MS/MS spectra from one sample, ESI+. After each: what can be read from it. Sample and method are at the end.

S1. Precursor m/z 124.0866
42.0340 (53) <C2H4N+ loss of C4H6N2>
54.8972 (2)
66.0348 (15)
83.0606 (32) <C4H7N2+ loss of C2H3N>
104.0292 (9)
107.0594 (12) <C6H7N2+ loss of NH3>
124.0855 (100) <C6H10N3+ precursor>
ID: The ion is C6H10N3+. May be an in-source fragment. Observed at 2100 s.

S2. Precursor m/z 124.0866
41.0386 (8) <C3H5+ loss of C3H5N3>
42.0337 (29) <C2H4N+ loss of C4H6N2>
43.0292 (21)
54.0316 (5)
58.0631 (2)
83.0594 (70) <C4H7N2+ loss of C2H3N>
106.0593 (3)
107.0602 (11) <C6H7N2+ loss of NH3>
109.0706 (10)
124.0873 (100) <C6H10N3+ precursor>
ID: The ion is C6H10N3+. May be an in-source fragment. Observed at 2101 s.

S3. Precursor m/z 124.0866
42.0343 (100) <C2H4N+ loss of C4H6N2>
83.0595 (59) <C4H7N2+ loss of C2H3N>
107.0628 (18)
108.1213 (3)
124.0874 (95) <C6H10N3+ precursor>
ID: The ion is C6H10N3+. Observed at 2132 s.

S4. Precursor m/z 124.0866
42.0344 (75) <C2H4N+ loss of C4H6N2>
83.0606 (35) <C4H7N2+ loss of C2H3N>
91.0542 (12)
124.0860 (100) <C6H10N3+ precursor>
ID: The ion is C6H10N3+. Observed at 2135 s.

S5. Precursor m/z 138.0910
43.0173 (6) <C2H3O+ loss of C6H9N>
69.0691 (12) <C5H9+ loss of C3H3NO>
80.0491 (14) <C5H6N+ loss of C3H6O>
93.0689 (13) <C7H9+ loss of CH3NO>
105.0705 (13)
121.0885 (80) <C8H11N+•>
122.0575 (9)
138.0912 (100) <C8H12NO+ precursor>
ID: The ion is C8H12NO+. Observed at 2154 s.
Structure candidates, most likely first: 1-hydroxy-2,3,4-trimethylpyridin-1-ium, Cc1cc[n+](O)c(C)c1C as [M]+, p=0.26; N-(2,6-dimethylphenyl)hydroxylamine, Cc1cccc(C)c1NO as [M+H]+, p=0.09; CC1=CCC(C=NO)=CC1 as [M+H]+, p=0.04; other, p=0.61

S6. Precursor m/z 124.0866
42.0343 (100) <C2H4N+ loss of C4H6N2>
66.0328 (20) <C4H4N+ loss of C2H6N2>
83.0570 (10)
107.0578 (12)
124.0861 (73) <C6H10N3+ precursor>
ID: Ion C6H10N3+, likely [M+H]+ of C6H9N3; structure open. Observed at 2165 s.
Structure candidates for C6H9N3 [M+H]+, most likely first: 2,4,6-trimethyl-1,3,5-triazine, Cc1nc(C)nc(C)n1, p=0.08; Cyanomethine, Cc1cc(N)nc(C)n1, p=0.08; 2,5-dimethylpyrimidin-4-amine, Cc1ncc(C)c(N)n1, p=0.03; other, p=0.81

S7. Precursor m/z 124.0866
42.0342 (100) <C2H4N+ loss of C4H6N2>
55.0508 (10)
66.0347 (18) <C4H4N+ loss of C2H6N2>
68.0585 (26)
80.0462 (5)
83.0603 (33) <C4H7N2+ loss of C2H3N>
96.0783 (11)
106.0637 (13)
124.0863 (57) <C6H10N3+ precursor>
ID: The ion is C6H10N3+. Observed at 2166 s.

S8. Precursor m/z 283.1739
45.0338 (100) <C2H5O+>
67.0524 (3)
89.0591 (92) <C4H9O2+ (*CCOCCO)>
133.0835 (36)
177.0864 (29)
177.1073 (15)
ID: Best structure, with high confidence: Hexaethylene glycol, OCCOCCOCCOCCOCCOCCO (C12H26O7, [M+H]+). Observed at 2173 s.
Structure candidates for C12H26O7 [M+H]+, most likely first: Hexaethylene glycol, OCCOCCOCCOCCOCCOCCO, p=0.96; other, p=0.04

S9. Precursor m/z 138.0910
43.0174 (13) <C2H3O+ loss of C6H9N>
81.0705 (9) <C6H9+ loss of C2H3NO>
81.0905 (1)
108.0791 (16)
121.0878 (46) <C8H11N+•>
122.0577 (6)
138.0906 (100) <C8H12NO+ precursor>
ID: The ion is C8H12NO+. Observed at 2186 s.
Structure candidates, most likely first: 1-hydroxy-3,4,5-trimethylpyridin-1-ium, Cc1c[n+](O)cc(C)c1C as [M]+, p=0.12; 1-hydroxy-2,4,6-trimethylpyridin-1-ium, Cc1cc(C)[n+](O)c(C)c1 as [M]+, p=0.12; 1-hydroxy-2,3,5-trimethylpyridin-1-ium, Cc1cc(C)c(C)[n+](O)c1 as [M]+, p=0.04; 2,3,4-trimethyl-1-oxidopyridin-1-ium, Cc1cc[n+]([O-])c(C)c1C as [M+H]+, p=0.03; other, p=0.69

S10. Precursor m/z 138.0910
42.0334 (27) <C2H4N+ loss of C6H8O>
65.0385 (16) <C5H5+ loss of C3H7NO>
77.0391 (24) <C6H5+ loss of C2H7NO>
81.0691 (30) <C6H9+ loss of C2H3NO>
93.0704 (33) <C7H9+ loss of CH3NO>
93.1035 (3)
94.0645 (23) <C6H8N+ loss of C2H4O>
95.0730 (47)
96.8945 (15)
110.0949 (30)
121.0882 (97) <C8H11N+•>
123.0653 (8)
138.0919 (100) <C8H12NO+ precursor>
ID: The ion is C8H12NO+. Observed at 2188 s.
Structure candidates, most likely first: 2,4,6-Trimethylpyridine 1-oxide, Cc1cc(C)[n+]([O-])c(C)c1 as [M+H]+, p=0.24; 1-hydroxy-2,4,5-trimethylpyridin-1-ium, Cc1cc(C)[n+](O)cc1C as [M]+, p=0.13; 1-hydroxy-2,3,6-trimethylpyridin-1-ium, Cc1ccc(C)[n+](O)c1C as [M]+, p=0.09; 1-hydroxy-2,3,4-trimethylpyridin-1-ium, Cc1cc[n+](O)c(C)c1C as [M]+, p=0.07; 2,3,5-trimethyl-1-oxidopyridin-1-ium, Cc1cc(C)c(C)[n+]([O-])c1 as [M+H]+, p=0.04; other, p=0.43

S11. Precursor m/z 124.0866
42.0342 (72) <C2H4N+ loss of C4H6N2>
42.0647 (2)
53.0380 (9) <C4H5+ loss of C2H5N3>
66.0348 (39)
83.0601 (71) <C4H7N2+ loss of C2H3N>
106.0675 (3)
124.0863 (100) <C6H10N3+ precursor>
ID: The ion is C6H10N3+. Observed at 2197 s.

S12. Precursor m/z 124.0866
42.0343 (100) <C2H4N+ loss of C4H6N2>
83.0605 (46) <C4H7N2+ loss of C2H3N>
96.0558 (22) <C4H6N3+ loss of C2H4>
96.0843 (2)
107.0589 (9)
124.0860 (96) <C6H10N3+ precursor>
ID: The ion is C6H10N3+. Observed at 2198 s.

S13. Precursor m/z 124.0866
41.9832 (5)
42.0341 (33) <C2H4N+ loss of C4H6N2>
80.0496 (16) <C5H6N+ loss of CH4N2>
83.0602 (63) <C4H7N2+ loss of C2H3N>
107.0602 (10) <C6H7N2+ loss of NH3>
124.0863 (100) <C6H10N3+ precursor>
ID: The ion is C6H10N3+. Observed at 2229 s.

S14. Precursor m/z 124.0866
42.0345 (39) <C2H4N+ loss of C4H6N2>
43.0181 (9)
83.0605 (100) <C4H7N2+ loss of C2H3N>
124.0868 (67) <C6H10N3+ precursor>
ID: The ion is C6H10N3+. Observed at 2230 s.

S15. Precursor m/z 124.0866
42.0343 (75) <C2H4N+ loss of C4H6N2>
42.0578 (2)
53.0381 (11) <C4H5+ loss of C2H5N3>
80.0485 (10) <C5H6N+ loss of CH4N2>
83.0606 (47) <C4H7N2+ loss of C2H3N>
91.0523 (8)
107.0605 (20) <C6H7N2+ loss of NH3>
124.0862 (100) <C6H10N3+ precursor>
ID: The ion is C6H10N3+. Observed at 2260 s.

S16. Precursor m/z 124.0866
42.0344 (100) <C2H4N+ loss of C4H6N2>
43.0181 (11)
64.9271 (4)
83.0607 (22) <C4H7N2+ loss of C2H3N>
106.0628 (2)
107.0588 (17)
124.0867 (48) <C6H10N3+ precursor>
ID: Ion C6H10N3+, likely [M+H]+ of C6H9N3; structure open. Observed at 2262 s.
Structure candidates for C6H9N3 [M+H]+, most likely first: 2,4,6-trimethyl-1,3,5-triazine, Cc1nc(C)nc(C)n1, p=0.08; Cyanomethine, Cc1cc(N)nc(C)n1, p=0.08; 2,5-dimethylpyrimidin-4-amine, Cc1ncc(C)c(N)n1, p=0.03; other, p=0.81

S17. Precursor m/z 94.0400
40.0184 (34) <C2H2N+ loss of C2H2N2>
42.0343 (7)
52.0184 (14) <C3H2N+ loss of CH2N2>
67.0297 (100) <C3H3N2+ loss of HCN>
77.0132 (5) <C4HN2+ loss of NH3>
79.0389 (5)
94.0393 (38) <C4H4N3+ precursor>
ID: Ion C4H4N3+, likely [M+H]+ of C4H3N3; structure open. Observed at 2268 s.

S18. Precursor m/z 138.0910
42.0333 (8) <C2H4N+ loss of C6H8O>
56.0495 (9) <C3H6N+ loss of C5H6O>
93.0693 (13) <C7H9+ loss of CH3NO>
93.0994 (1)
120.0790 (19)
121.0891 (27) <C8H11N+•>
123.0750 (5)
138.0916 (100) <C8H12NO+ precursor>
ID: The ion is C8H12NO+. Observed at 2276 s.

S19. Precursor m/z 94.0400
40.0186 (20) <C2H2N+ loss of C2H2N2>
67.0297 (100) <C3H3N2+ loss of HCN>
94.0397 (64) <C4H4N3+ precursor>
ID: Ion C4H4N3+, likely [M+H]+ of C4H3N3; structure open. Observed at 2282 s.

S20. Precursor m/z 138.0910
93.0681 (7)
95.0718 (11)
106.0663 (14)
108.0801 (28) <C7H10N+ loss of CH2O>
121.0877 (100) <C8H11N+•>
138.0906 (93) <C8H12NO+ precursor>
ID: Ion C8H12NO+, likely [M+H]+ of C8H11NO; structure open. Observed at 2287 s.

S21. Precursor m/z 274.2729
70.0660 (11) <C4H8N+>
73.0278 (10)
85.1004 (6) <C6H13+>
88.0765 (18) <C4H10NO+>
95.0230 (4)
102.0885 (1)
106.0863 (11) <C4H12NO2+>
153.8728 (6)
179.0372 (1)
201.1915 (4)
256.2622 (9) <C16H34NO+ loss of H2O>
272.7674 (1)
274.2722 (100) <C16H36NO2+ precursor>
ID: Formula C16H35NO2, ion [M+H]+. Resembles Lauryldiethanolamine (CCCCCCCCCCCCN(CCO)CCO) but not peak for peak; possibly an isomer. Branching and double-bond position are not determined by this spectrum. Observed at 2290 s.

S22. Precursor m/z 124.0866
42.0339 (34) <C2H4N+ loss of C4H6N2>
66.0338 (27) <C4H4N+ loss of C2H6N2>
66.0565 (2)
67.0310 (10)
79.0287 (7) <C4H3N2+ loss of C2H7N>
83.0600 (49) <C4H7N2+ loss of C2H3N>
106.0640 (7)
107.0601 (29) <C6H7N2+ loss of NH3>
124.0863 (100) <C6H10N3+ precursor>
ID: The ion is C6H10N3+. Observed at 2292 s.

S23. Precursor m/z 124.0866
42.0345 (69) <C2H4N+ loss of C4H6N2>
42.0611 (4)
83.0594 (100) <C4H7N2+ loss of C2H3N>
107.0582 (24)
124.0870 (71) <C6H10N3+ precursor>
ID: The ion is C6H10N3+. Observed at 2293 s.

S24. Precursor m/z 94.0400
40.0177 (24) <C2H2N+ loss of C2H2N2>
52.0188 (15) <C3H2N+ loss of CH2N2>
67.0293 (100) <C3H3N2+ loss of HCN>
94.0388 (40) <C4H4N3+ precursor>
ID: Ion C4H4N3+, likely [M+H]+ of C4H3N3; structure open. Observed at 2314 s.

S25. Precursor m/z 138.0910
43.0174 (4) <C2H3O+ loss of C6H9N>
69.0682 (3)
91.0513 (18)
91.0723 (2)
95.0746 (9)
96.0445 (7) <C5H6NO+ loss of C3H6>
96.0773 (5)
121.0891 (61) <C8H11N+•>
138.0898 (100) <C8H12NO+ precursor>
ID: The ion is C8H12NO+. Observed at 2317 s.
Structure candidates for C8H12NO [M]+, most likely first: 1-hydroxy-2,3,6-trimethylpyridin-1-ium, Cc1ccc(C)[n+](O)c1C, p=0.06; 1-hydroxy-3,4,5-trimethylpyridin-1-ium, Cc1c[n+](O)cc(C)c1C, p=0.05; other, p=0.89

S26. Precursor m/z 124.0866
42.0341 (100) <C2H4N+ loss of C4H6N2>
59.0592 (16) <C2H7N2+ loss of C4H3N>
79.0555 (12)
83.0600 (95) <C4H7N2+ loss of C2H3N>
97.0683 (3)
106.0628 (6)
107.8869 (13)
124.0872 (35) <C6H10N3+ precursor>
ID: The ion is C6H10N3+. Observed at 2325 s.

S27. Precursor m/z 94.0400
40.0188 (45) <C2H2N+ loss of C2H2N2>
52.0173 (7) <C3H2N+ loss of CH2N2>
67.0297 (100) <C3H3N2+ loss of HCN>
79.0293 (7)
94.0399 (83) <C4H4N3+ precursor>
ID: Ion C4H4N3+, likely [M+H]+ of C4H3N3; structure open. Observed at 2354 s.

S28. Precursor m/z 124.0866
42.0342 (27) <C2H4N+ loss of C4H6N2>
64.9296 (2)
79.0532 (10)
83.0608 (44) <C4H7N2+ loss of C2H3N>
83.0912 (1)
96.0444 (19)
96.0808 (1)
106.9594 (8)
124.0869 (100) <C6H10N3+ precursor>
ID: The ion is C6H10N3+. Observed at 2360 s.

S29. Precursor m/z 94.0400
40.0184 (53) <C2H2N+ loss of C2H2N2>
43.0282 (10)
52.0189 (15) <C3H2N+ loss of CH2N2>
67.0298 (100) <C3H3N2+ loss of HCN>
67.0565 (2)
94.0404 (89) <C4H4N3+ precursor>
ID: Ion C4H4N3+, likely [M+H]+ of C4H3N3; structure open. Observed at 2363 s.

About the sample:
Source: Homo sapiens
Instrument: 6545 Q-TOF LC/MS
Study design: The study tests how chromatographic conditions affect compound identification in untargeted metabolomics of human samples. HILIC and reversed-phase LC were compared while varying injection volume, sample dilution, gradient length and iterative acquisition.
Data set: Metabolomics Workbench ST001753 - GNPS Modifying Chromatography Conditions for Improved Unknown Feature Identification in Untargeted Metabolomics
Tags: GNPS
